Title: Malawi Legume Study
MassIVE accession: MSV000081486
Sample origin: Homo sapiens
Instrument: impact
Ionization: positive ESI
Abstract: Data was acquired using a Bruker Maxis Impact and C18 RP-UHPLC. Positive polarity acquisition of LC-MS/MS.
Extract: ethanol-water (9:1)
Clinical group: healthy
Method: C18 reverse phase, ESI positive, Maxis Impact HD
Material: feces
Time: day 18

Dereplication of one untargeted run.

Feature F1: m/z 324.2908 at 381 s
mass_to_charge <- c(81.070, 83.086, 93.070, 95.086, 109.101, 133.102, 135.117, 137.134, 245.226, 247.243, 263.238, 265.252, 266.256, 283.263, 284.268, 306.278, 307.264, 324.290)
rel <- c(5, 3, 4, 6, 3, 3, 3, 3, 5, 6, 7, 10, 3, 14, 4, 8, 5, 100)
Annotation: Peaks explained: 306.278 C20H36NO+, 283.263 C18H35O2+, 265.252 C18H33O+, 263.238 C18H31O+. Ion formula C20H38NO2+; adduct and structure open.

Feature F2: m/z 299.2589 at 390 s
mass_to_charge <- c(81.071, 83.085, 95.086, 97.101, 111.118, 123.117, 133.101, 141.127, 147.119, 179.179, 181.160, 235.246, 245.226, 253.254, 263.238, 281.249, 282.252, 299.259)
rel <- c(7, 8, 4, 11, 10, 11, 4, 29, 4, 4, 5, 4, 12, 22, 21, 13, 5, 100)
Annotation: Fragments: 263.238 C18H31O+, 253.254 C17H33O+, 141.127 C9H17O+. Ion formula C18H35O3+; adduct and structure open.

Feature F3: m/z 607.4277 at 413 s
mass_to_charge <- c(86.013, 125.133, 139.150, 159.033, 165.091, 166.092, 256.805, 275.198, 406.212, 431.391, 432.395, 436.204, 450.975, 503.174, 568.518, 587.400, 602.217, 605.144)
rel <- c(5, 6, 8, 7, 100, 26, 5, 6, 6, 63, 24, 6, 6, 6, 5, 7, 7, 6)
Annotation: Not annotated.

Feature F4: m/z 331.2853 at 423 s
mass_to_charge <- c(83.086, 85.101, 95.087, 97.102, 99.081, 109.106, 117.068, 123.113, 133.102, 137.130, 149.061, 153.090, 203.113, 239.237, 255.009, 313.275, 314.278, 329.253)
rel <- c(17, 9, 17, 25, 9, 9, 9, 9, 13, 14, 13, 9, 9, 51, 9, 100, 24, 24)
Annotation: Fragment formulas: 313.275 C19H37O3+, 239.237 C16H31O+, 97.102 C7H13+, 83.086 C6H11+. Ion formula C19H39O4+; adduct and structure open.

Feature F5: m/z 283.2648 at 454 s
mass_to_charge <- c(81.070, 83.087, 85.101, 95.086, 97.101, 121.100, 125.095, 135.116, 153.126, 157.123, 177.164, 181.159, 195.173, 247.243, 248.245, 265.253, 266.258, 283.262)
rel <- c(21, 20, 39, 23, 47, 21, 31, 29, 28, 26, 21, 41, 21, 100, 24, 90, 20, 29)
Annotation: Fragment formulas: 265.253 C18H33O+, 247.243 C18H31+, 97.101 C7H13+. Ion formula C18H35O2+; adduct and structure open.

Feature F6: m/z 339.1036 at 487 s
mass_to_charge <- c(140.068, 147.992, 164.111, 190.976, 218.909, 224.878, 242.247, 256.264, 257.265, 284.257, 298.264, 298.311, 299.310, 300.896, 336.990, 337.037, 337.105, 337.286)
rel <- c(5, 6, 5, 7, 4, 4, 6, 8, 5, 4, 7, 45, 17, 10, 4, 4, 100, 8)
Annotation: Unknown.

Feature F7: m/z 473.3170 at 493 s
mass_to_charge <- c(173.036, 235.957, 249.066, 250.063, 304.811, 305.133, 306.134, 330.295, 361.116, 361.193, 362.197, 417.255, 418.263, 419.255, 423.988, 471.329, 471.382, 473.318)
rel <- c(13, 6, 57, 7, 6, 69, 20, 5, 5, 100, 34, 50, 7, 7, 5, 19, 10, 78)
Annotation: Main product ions: 417.255 C25H38O3P+, 361.193 C21H30O3P+, 249.066 C13H14O3P+, 173.036 C7H10O3P+. C29H46O3P+; most likely C29H45O3P as [M+H]+. No structure assigned. Class: Benzene and substituted derivatives.
Candidates for C29H45O3P [M+H]+, with the chance of each: 0.25 CC(C)(C)c1ccc(OP(C)(=O)Oc2ccc(C(C)(C)C)cc2C(C)(C)C)c(C(C)(C)C)c1; 0.14 bis(2,4-ditert-butylphenyl) methyl phosphite, COP(Oc1ccc(C(C)(C)C)cc1C(C)(C)C)Oc1ccc(C(C)(C)C)cc1C(C)(C)C; 0.11 Cc1cc(C(C)(C)C)c(OP(O)Oc2ccc(C(C)(C)C)cc2C(C)(C)C)c(C(C)(C)C)c1; 0.50 not listed

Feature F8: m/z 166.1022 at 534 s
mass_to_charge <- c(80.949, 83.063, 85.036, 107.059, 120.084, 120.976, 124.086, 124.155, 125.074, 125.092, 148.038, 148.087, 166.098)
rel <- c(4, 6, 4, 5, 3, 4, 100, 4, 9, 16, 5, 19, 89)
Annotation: No annotation.

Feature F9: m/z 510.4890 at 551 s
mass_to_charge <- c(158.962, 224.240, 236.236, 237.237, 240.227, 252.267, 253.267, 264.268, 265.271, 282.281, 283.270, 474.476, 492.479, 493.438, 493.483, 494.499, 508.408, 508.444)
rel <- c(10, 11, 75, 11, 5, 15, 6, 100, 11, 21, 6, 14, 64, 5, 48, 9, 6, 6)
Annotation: Peaks explained: 492.479 C32H62NO2+, 282.281 C18H36NO+, 264.268 C18H34N+. ceramide; Cer 32:1;O2; C32H63NO3; [M+H]+. Sum composition; the individual chains are not resolved.

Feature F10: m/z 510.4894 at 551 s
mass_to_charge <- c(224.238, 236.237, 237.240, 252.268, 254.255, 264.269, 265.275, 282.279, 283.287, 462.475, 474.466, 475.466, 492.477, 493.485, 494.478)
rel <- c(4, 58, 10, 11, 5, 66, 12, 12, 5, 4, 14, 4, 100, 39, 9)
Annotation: Peaks explained: 492.477 C32H62NO2+, 264.269 C18H34N+. Fragments are those of a ceramide. Mass fits Cer 32:1;O2, C32H63NO3, as [M+H]+.

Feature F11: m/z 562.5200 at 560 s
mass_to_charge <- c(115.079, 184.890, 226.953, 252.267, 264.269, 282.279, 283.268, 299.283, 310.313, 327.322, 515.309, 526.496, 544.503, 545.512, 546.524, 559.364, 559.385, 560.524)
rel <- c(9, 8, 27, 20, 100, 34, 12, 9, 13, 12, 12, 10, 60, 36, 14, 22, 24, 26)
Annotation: Main product ions: 282.279 C18H36NO+, 264.269 C18H34N+. Level 3: Cer 18:1;O2/18:2 | C36H67NO3 | [M+H]+.

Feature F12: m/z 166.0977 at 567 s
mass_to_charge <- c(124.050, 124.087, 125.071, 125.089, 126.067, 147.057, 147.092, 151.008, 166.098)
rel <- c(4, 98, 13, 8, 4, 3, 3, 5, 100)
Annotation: Main product ions: 125.071 C6H9N2O+, 124.087 C6H10N3+. C8H12N3O+; most likely C8H11N3O as [M+H]+. No structure assigned. Class: Organonitrogen compounds.
Candidates for C8H11N3O [M+H]+, with the chance of each: 0.05 N-(4,6-dimethylpyrimidin-2-yl)acetamide, CC(=O)Nc1nc(C)cc(C)n1; 0.05 N-(2,5-dimethylpyrimidin-4-yl)acetamide, CC(=O)Nc1nc(C)ncc1C (in silico); 0.90 not listed

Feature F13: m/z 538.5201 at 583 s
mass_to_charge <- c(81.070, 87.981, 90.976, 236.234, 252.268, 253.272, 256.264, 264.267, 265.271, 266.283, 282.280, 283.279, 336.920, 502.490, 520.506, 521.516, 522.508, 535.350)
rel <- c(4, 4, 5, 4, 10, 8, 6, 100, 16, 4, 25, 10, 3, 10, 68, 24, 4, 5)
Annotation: Main product ions: 282.280 C18H36NO+, 264.267 C18H34N+, 252.268 C17H34N+. Cer 18:1;O2/16:0, C34H67NO3, [M+H]+; ceramide by its class-specific fragments. Double-bond positions are not determined.

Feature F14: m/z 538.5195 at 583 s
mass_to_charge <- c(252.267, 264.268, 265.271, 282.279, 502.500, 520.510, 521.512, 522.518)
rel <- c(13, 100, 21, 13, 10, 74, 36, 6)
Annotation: Fragments: 520.510 C34H66NO2+, 282.279 C18H36NO+, 264.268 C18H34N+. Fragments are those of a ceramide. Mass fits Cer 18:1;O2/16:0, C34H67NO3, as [M+H]+.

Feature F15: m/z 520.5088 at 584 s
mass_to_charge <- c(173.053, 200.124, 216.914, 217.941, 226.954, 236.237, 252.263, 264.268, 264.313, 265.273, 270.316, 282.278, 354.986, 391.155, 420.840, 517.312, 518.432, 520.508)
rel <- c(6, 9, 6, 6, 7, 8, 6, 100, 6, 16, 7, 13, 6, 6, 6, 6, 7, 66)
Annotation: Fragments: 270.316 C18H40N+, 264.268 C18H34N+, 236.237 C16H30N+. Ion formula C34H66NO2+; adduct and structure open. Class: Sphingolipids.

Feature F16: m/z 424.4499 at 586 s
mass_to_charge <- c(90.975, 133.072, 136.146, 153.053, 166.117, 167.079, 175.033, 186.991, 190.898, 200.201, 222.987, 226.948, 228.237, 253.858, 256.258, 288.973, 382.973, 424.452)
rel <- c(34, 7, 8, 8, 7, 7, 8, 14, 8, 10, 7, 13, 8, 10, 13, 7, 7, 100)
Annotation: Unassigned.

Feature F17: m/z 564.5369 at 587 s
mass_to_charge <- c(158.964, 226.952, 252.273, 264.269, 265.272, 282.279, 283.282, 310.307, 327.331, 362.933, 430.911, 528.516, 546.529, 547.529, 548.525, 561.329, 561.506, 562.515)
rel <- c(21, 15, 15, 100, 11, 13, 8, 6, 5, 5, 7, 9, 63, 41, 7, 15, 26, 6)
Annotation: Peaks explained: 528.516 C36H66NO+, 282.279 C18H36NO+, 264.269 C18H34N+. Level 3: Cer 18:1;O2/18:1 | C36H69NO3 | [M+H]+.

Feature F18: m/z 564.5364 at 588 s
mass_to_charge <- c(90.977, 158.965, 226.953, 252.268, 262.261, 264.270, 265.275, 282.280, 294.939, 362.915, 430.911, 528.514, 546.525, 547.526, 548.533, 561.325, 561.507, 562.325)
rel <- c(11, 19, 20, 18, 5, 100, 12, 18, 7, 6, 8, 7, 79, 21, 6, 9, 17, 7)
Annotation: Peaks explained: 546.525 C36H68NO2+, 264.270 C18H34N+. Lipid: Cer 18:1;O2/18:1 (C36H69NO3, [M+H]+).

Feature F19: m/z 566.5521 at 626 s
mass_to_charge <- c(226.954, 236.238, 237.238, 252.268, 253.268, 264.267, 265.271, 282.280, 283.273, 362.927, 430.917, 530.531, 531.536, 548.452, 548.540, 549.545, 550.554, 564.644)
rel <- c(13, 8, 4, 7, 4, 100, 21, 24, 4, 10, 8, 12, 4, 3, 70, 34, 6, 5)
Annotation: Main product ions: 548.540 C36H70NO2+, 530.531 C36H68NO+, 282.280 C18H36NO+, 264.267 C18H34N+. ceramide; Cer 18:1;O2/18:0; C36H71NO3; [M+H]+. Double-bond positions are not determined.

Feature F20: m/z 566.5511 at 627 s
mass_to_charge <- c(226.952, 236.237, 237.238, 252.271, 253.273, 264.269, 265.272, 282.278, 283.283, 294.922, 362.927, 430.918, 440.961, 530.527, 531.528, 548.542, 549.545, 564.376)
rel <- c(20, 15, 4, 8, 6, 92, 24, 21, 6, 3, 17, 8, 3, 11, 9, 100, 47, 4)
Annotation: Cer 18:1;O2/18:0, C36H71NO3, [M+H]+; ceramide by its class-specific fragments. Double-bond positions are not determined.

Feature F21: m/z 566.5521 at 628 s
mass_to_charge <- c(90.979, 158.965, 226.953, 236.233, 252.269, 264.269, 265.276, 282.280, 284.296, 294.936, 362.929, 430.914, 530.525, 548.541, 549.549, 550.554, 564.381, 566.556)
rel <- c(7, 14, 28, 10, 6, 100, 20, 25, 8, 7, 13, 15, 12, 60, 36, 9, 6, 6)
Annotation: Fragment formulas: 548.541 C36H70NO2+, 282.280 C18H36NO+, 264.269 C18H34N+. Head-group and chain ions give ceramide: Cer 18:1;O2/18:0, C36H71NO3, [M+H]+. Double-bond positions are not determined.
